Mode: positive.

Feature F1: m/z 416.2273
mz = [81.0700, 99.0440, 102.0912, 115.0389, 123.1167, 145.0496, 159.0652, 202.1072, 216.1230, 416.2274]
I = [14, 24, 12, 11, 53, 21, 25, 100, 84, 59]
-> C20H34NO8+; most likely C20H33NO8 as [M+H]+. No structure assigned. Confidence 0.95. Retention time: 2.7 min.
Fragment ions: 416.2274 = C20H34NO8+ precursor; 216.1230 = C10H18NO4+; 202.1072 = C9H16NO4+; 159.0652 = C7H11O4+; 145.0496 = C6H9O4+; 123.1167 = C9H15+; 115.0389 = C5H7O3+; 102.0912 = C5H12NO+; 99.0440 = C5H7O2+; 81.0700 = C6H9+

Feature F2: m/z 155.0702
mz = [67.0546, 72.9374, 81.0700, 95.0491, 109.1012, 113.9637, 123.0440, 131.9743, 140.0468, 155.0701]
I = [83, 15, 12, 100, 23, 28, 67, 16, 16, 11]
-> The ion is C8H11O3+. Likely class: Phenols. Possibly formed in the source. Confidence 1.00. Retention time: 2.7 min.
Fragment ions: 155.0701 = C8H11O3+ precursor; 140.0468 = C7H8O3+•; 123.0440 = C7H7O2+ loss of CH4O; 95.0491 = C6H7O+ loss of C2H4O2; 81.0700 = C6H9+ loss of C2H2O3; 67.0546 = C5H7+ loss of C3H4O3

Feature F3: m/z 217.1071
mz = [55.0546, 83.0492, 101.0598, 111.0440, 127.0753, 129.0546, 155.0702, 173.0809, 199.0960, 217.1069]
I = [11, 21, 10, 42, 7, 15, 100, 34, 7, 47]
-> The ion is C10H17O5+. Confidence 0.90. Retention time: 2.7 min.
Fragment ions: 217.1069 = C10H17O5+ precursor; 199.0960 = C10H15O4+ loss of H2O; 173.0809 = C8H13O4+ loss of C2H4O; 155.0702 = C8H11O3+ loss of C2H6O2; 129.0546 = C6H9O3+ loss of C4H8O2; 127.0753 = C7H11O2+ loss of C3H6O3; 111.0440 = C6H7O2+; 101.0598 = C5H9O2+; 83.0492 = C5H7O+; 55.0546 = C4H7+

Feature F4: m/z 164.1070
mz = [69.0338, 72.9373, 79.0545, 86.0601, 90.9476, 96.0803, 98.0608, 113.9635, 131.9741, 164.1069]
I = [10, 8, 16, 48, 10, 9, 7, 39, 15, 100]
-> The ion is C10H14NO+. Confidence 0.99. Retention time: 2.8 min.
Fragment ions: 164.1069 = C10H14NO+ precursor; 98.0608 = C5H8NO+ loss of C5H6; 96.0803 = C6H10N+ loss of C4H4O; 86.0601 = C4H8NO+ loss of C6H6; 79.0545 = C6H7+ loss of C4H7NO; 69.0338 = C4H5O+ loss of C6H9N

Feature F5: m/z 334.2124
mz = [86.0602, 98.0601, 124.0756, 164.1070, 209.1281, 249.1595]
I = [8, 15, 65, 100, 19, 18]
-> C18H28N3O3+; most likely C18H27N3O3 as [M+H]+. No structure assigned. Confidence 0.92. Retention time: 2.9 min.
Fragment ions: 249.1595 = C14H21N2O2+ loss of C4H7NO; 209.1281 = C11H17N2O2+; 164.1070 = C10H14NO+; 124.0756 = C7H10NO+; 98.0601 = C5H8NO+; 86.0602 = C4H8NO+
Possible structures for C18H27N3O3 [M+H]+ (probability): 0.07 O=C1CCCN1C=CCC(CCN1CCCC1=O)N1CCCC1=O (in silico); 0.03 O=C1CCCN1C1CC(N2CCCC2=O)CC(N2CCCC2=O)C1 (in silico); 0.90 not listed

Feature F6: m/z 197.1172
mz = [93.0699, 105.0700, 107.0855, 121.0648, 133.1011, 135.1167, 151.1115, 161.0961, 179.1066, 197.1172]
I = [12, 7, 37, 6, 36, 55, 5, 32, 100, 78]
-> Loliolide, C11H16O3, [M+H]+, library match (level 2). SMILES C1(O)CC(C)(C)C2=CC(=O)OC2(C)C1. Retention time: 3.0 min.
Fragment ions: 197.1172 = C11H17O3+ precursor; 179.1066 = C11H15O2+ loss of H2O; 161.0961 = C11H13O+ loss of 2 H2O; 151.1115 = C10H15O+ loss of CH2O2; 135.1167 = C10H15+ loss of CH2O3; 133.1011 = C10H13+ loss of CH2O2 + H2O; 121.0648 = C8H9O+ loss of C3H8O2; 107.0855 = C8H11+ loss of C3H6O3; 105.0700 = C8H9+ loss of C3H8O3; 93.0699 = C7H9+

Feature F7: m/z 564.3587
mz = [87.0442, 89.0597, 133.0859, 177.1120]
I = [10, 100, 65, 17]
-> C24H50O13, [M+NH4]+: dodecaethylene glycol or an isomer (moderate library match). OCCOCCOCCOCCOCCOCCOCCOCCOCCOCCOCCOCCO. (Organic oxygen compounds > Organooxygen compounds). Retention time: 3.0 min.
Fragment ions: 177.1120 = C8H17O4+; 133.0859 = C6H13O3+; 89.0597 = C4H9O2+; 87.0442 = C4H7O2+

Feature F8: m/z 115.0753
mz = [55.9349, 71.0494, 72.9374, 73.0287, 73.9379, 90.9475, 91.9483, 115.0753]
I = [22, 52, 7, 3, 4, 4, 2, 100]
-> The ion is C6H11O2+. Confidence 0.92. Retention time: 3.0 min.
Fragment ions: 115.0753 = C6H11O2+ precursor; 73.0287 = C3H5O2+ loss of C3H6; 71.0494 = C4H7O+ loss of C2H4O
Possible structures for C6H12O3 [M+H-H2O]+ (probability): 0.17 2-hydroxyethyl butanoate, CCCC(=O)OCCO; 0.04 2-hydroxyethyl 2-methylpropanoate, CC(C)C(=O)OCCO; 0.79 not listed

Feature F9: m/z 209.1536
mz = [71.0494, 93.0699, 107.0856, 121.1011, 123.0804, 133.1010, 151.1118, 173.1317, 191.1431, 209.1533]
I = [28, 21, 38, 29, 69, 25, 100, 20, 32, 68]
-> The ion is C13H21O2+. Confidence 1.00. Retention time: 3.0 min.
Fragment ions: 209.1533 = C13H21O2+ precursor; 191.1431 = C13H19O+ loss of H2O; 173.1317 = C13H17+ loss of 2 H2O; 151.1118 = C10H15O+ loss of C3H6O; 133.1010 = C10H13+ loss of C3H8O2; 123.0804 = C8H11O+ loss of C5H10O; 121.1011 = C9H13+ loss of C4H8O2; 107.0856 = C8H11+; 93.0699 = C7H9+; 71.0494 = C4H7O+
Possible structures for C13H20O2 [M+H]+ (probability): 0.11 CC(=O)C=CC12OC1(C)CCCC2(C)C; 0.03 3,3,5-trimethyl-4-[(E)-3-oxobut-1-enyl]cyclohexan-1-one, CC(=O)C=CC1C(C)CC(=O)CC1(C)C; 0.86 not listed

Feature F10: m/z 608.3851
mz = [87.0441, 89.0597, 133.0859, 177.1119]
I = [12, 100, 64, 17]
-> HO-PEG13-OH, OCCOCCOCCOCCOCCOCCOCCOCCOCCOCCOCCOCCOCCO; C26H54O14, [M+NH4]+. No standard was run. Likely class: Organooxygen compounds. Confidence 0.97. Retention time: 3.1 min.
Fragment ions: 177.1119 = C8H17O4+ from *CCOCCOCCOCCO; 133.0859 = C6H13O3+ from *CCOCCOCCO; 89.0597 = C4H9O2+ from *CCOCCO; 87.0441 = C4H7O2+
Possible structures for C26H54O14 [M+NH4]+ (probability): 0.97 HO-PEG13-OH, OCCOCCOCCOCCOCCOCCOCCOCCOCCOCCOCCOCCOCCO; 0.03 not listed

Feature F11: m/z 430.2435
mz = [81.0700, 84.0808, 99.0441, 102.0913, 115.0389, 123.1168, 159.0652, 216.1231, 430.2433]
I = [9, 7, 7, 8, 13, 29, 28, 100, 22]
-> The ion is C21H36NO8+. Likely class: Carboxylic acids and derivatives. Confidence 0.99. Retention time: 3.1 min.
Fragment ions: 430.2433 = C21H36NO8+ precursor; 216.1231 = C10H18NO4+; 159.0652 = C7H11O4+; 123.1168 = C9H15+; 115.0389 = C5H7O3+; 102.0913 = C5H12NO+; 99.0441 = C5H7O2+; 84.0808 = C5H10N+; 81.0700 = C6H9+

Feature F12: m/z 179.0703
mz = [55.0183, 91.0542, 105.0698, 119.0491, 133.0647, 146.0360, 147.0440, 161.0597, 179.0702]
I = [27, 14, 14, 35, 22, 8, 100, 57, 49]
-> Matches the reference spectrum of Coniferyl aldehyde. Formula C10H10O3, ion [M+H]+, structure COc1cc(C=CC=O)ccc1O. Retention time: 3.2 min.
Fragment ions: 179.0702 = C10H11O3+ precursor; 161.0597 = C10H9O2+ loss of H2O; 147.0440 = C9H7O2+ coumaroyl acylium; 133.0647 = C9H9O+ loss of CH2O2; 119.0491 = C8H7O+ loss of C2H4O2; 105.0698 = C8H9+ loss of C2H2O3; 91.0542 = C7H7+ benzyl/tropylium; 55.0183 = C3H3O+

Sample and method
Source given for the study: environmental samples
Instrument: Q Exactive
Method: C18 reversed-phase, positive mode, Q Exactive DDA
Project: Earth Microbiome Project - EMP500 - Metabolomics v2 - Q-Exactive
